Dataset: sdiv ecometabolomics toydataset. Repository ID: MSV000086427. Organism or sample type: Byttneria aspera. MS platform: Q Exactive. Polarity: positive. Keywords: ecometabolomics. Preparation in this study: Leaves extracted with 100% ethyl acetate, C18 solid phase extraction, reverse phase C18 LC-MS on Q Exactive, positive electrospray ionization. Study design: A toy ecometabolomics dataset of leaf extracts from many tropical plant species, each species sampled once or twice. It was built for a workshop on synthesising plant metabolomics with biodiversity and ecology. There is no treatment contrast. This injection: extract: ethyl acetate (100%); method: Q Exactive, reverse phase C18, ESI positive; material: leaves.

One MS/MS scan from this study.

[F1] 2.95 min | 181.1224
    111.044:1000 (C6H7O2+ (loss of C5H10))
    181.122:592 (C11H17O2+ (precursor))
    116.972:491
    84.960:350
    140.068:345
    125.060:329 (C7H9O2+ (loss of C4H8))
    135.117:257 (C10H15+ (loss of CH2O2))
    56.966:257
    163.112:247 (C11H15O+ (loss of H2O))
    145.101:232 (C11H13+ (loss of 2 H2O))
Result: The ion is C11H17O2+. Confidence 1.00.
